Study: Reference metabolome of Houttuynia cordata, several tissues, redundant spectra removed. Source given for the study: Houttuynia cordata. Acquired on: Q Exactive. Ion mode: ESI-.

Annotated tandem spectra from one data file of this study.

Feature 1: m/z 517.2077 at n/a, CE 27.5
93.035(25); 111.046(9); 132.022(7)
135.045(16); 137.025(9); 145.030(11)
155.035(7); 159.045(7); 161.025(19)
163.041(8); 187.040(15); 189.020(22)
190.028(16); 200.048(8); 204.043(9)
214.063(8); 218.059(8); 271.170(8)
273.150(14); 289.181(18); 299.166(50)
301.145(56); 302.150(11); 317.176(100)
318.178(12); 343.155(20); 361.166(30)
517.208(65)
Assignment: Main product ions: 317.176 C19H25O4-, 301.145 C18H21O4-. Ion formula probably C27H33O10-. (p = 0.83)

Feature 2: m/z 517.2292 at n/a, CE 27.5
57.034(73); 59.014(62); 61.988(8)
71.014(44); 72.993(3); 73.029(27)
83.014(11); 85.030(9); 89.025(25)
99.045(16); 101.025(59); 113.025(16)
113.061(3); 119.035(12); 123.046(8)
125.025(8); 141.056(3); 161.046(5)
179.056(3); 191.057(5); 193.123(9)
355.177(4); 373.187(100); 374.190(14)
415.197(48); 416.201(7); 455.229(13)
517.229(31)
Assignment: Peaks explained: 373.187 C18H29O8-, 57.034 C3H5O-. The ion is C24H37O12-. (p = 1.00)

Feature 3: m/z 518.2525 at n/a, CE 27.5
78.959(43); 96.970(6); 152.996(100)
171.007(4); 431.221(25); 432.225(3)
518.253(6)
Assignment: [M-H]- of LPS 18:3, C24H42NO9P. (p = 0.94)

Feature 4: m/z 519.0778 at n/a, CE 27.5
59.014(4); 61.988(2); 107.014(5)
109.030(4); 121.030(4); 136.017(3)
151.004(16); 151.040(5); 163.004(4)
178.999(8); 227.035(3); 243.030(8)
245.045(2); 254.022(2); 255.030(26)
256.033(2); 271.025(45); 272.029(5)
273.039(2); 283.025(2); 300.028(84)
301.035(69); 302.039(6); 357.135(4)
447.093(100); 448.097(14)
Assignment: Peaks explained: 447.093 C21H19O11-, 301.035 C15H9O7-, 243.030 C13H7O5-. Ion C23H19O14-, likely [M-H]- of C23H20O14; structure open. Likely class: Flavonoids. (p = 1.00)

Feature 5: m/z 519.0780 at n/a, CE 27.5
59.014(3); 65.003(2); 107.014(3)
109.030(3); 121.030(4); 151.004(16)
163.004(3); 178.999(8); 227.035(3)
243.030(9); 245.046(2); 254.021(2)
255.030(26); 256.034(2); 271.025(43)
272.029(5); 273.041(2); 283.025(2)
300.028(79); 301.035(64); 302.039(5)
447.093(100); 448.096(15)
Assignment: Ion C23H19O14-, likely [M-H]- of C23H20O14; structure open. Likely class: Flavonoids. (p = 1.00)

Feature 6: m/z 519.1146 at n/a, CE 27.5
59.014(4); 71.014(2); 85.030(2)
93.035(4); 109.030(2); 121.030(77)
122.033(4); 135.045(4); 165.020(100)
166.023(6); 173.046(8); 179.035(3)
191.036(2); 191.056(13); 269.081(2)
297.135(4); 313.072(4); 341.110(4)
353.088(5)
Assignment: Main product ions: 191.056 C7H11O6-, 165.020 C8H5O4-, 121.030 C7H5O2-. Ion C24H23O13-, likely [M-H]- of C24H24O13; structure open. (p = 0.75)

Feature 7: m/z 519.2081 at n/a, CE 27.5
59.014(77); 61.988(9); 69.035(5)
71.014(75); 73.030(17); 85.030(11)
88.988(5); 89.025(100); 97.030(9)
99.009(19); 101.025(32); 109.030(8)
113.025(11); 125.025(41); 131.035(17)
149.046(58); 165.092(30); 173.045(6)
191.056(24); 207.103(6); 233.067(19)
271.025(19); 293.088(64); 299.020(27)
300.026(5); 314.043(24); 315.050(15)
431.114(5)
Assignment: Ion C23H35O13-, likely [M+CH3COO]- of C21H32O11; structure open. (p = 0.92)

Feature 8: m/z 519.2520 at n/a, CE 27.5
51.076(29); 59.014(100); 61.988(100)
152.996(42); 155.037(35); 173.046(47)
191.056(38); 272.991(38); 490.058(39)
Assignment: Not annotated.

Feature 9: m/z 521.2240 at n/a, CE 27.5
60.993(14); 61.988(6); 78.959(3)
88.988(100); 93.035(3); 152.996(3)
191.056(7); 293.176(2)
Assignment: Unknown.

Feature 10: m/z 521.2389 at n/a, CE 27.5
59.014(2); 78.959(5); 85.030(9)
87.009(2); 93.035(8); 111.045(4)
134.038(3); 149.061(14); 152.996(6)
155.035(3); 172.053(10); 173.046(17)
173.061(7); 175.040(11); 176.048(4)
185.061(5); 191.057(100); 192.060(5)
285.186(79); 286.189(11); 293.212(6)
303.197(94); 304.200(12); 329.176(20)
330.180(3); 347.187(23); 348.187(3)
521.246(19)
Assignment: Peaks explained: 347.187 C20H27O5-, 329.176 C20H25O4-, 303.197 C19H27O3-, 285.186 C19H25O2-, 191.057 C7H11O6-, 173.046 C7H9O5-. Ion C27H37O10-, likely [M-H]- of C27H38O10; structure open. Likely class: Organooxygen compounds. (p = 0.99)

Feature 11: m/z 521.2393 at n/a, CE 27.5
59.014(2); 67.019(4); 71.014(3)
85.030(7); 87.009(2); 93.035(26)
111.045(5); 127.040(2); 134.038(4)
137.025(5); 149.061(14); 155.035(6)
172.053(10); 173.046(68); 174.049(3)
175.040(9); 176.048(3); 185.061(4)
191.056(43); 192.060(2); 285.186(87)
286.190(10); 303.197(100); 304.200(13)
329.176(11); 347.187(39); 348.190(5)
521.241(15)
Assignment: Ion C27H37O10-, likely [M-H]- of C27H38O10; structure open. Likely class: Organooxygen compounds. (p = 0.99)

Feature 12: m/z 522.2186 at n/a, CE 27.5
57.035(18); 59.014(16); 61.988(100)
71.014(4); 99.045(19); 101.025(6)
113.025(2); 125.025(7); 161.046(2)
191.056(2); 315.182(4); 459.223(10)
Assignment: Fragments: 99.045 C5H7O2-, 57.035 C3H5O-. Formula only (level 4): ion C22H36NO13-; adduct uncertain.

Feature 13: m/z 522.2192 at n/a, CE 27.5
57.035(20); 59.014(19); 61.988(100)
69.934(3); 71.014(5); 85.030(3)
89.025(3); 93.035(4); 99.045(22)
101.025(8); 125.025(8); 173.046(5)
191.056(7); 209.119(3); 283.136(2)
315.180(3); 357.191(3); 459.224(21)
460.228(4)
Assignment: Level 4: C22H36NO13-.

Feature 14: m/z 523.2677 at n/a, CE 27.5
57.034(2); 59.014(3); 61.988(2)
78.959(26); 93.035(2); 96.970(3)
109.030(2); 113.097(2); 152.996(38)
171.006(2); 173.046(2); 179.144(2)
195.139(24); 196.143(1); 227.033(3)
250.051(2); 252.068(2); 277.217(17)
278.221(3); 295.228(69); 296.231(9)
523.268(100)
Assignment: Ion C24H44O10P-, likely [M-H]- of C24H45O10P; structure open. Likely class: Glycerophospholipids. (p = 0.98)

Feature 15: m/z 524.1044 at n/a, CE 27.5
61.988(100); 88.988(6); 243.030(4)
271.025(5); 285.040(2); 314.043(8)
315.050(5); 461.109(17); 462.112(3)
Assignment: Unassigned.

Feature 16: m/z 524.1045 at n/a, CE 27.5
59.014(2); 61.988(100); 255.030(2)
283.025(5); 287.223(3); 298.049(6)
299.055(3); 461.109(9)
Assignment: Level 4: C22H22NO14-.

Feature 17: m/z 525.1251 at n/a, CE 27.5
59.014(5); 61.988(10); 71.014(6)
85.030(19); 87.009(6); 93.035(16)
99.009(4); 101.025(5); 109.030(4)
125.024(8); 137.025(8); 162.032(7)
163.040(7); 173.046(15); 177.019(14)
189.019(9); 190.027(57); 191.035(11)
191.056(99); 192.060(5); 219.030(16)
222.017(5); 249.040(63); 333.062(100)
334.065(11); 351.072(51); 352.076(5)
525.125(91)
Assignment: Peaks explained: 351.072 C16H15O9-, 333.062 C16H13O8-, 249.040 C12H9O6-, 191.056 C7H11O6-. The ion is C23H25O14-. (p = 1.00)

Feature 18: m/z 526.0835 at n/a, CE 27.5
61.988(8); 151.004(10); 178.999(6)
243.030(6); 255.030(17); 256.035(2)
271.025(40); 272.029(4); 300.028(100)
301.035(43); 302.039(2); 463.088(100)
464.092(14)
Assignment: No confident match or formula.

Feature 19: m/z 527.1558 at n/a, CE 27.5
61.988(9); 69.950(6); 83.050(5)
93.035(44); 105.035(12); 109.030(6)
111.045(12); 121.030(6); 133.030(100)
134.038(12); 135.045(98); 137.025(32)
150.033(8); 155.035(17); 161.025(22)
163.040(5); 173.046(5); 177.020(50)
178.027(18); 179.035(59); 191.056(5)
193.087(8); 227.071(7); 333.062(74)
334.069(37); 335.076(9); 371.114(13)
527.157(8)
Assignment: Ion C27H27O11-, likely [M-H]- of C27H28O11; structure open. (p = 0.99)

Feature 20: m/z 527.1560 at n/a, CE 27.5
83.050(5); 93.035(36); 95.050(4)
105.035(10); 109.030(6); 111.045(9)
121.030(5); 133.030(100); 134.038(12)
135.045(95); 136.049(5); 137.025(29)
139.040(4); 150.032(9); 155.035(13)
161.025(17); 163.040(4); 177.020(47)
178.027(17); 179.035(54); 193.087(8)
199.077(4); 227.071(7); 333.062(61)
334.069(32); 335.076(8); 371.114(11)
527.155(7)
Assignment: Fragment formulas: 333.062 C16H13O8-, 179.035 C9H7O4-, 177.020 C9H5O4-, 135.045 C8H7O2-, 133.030 C8H5O2-, 93.035 C6H5O-. Ion C27H27O11-, likely [M-H]- of C27H28O11; structure open. (p = 0.99)

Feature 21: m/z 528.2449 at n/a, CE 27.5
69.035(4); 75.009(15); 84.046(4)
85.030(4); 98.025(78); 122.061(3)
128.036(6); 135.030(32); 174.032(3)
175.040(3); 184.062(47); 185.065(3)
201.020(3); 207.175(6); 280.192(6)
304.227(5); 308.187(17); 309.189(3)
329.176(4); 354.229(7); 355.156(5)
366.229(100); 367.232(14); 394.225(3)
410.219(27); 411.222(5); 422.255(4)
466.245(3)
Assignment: The ion is C25H38NO11-. Likely class: Prenol lipids. (p = 0.91)

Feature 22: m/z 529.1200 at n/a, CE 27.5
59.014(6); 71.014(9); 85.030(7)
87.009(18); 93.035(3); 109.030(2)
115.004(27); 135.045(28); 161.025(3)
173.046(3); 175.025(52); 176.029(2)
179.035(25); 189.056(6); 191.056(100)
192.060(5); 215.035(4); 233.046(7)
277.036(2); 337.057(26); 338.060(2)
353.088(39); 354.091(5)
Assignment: Main product ions: 353.088 C16H17O9-, 191.056 C7H11O6-, 175.025 C6H7O6-. The ion is C22H25O15-. (p = 0.99)
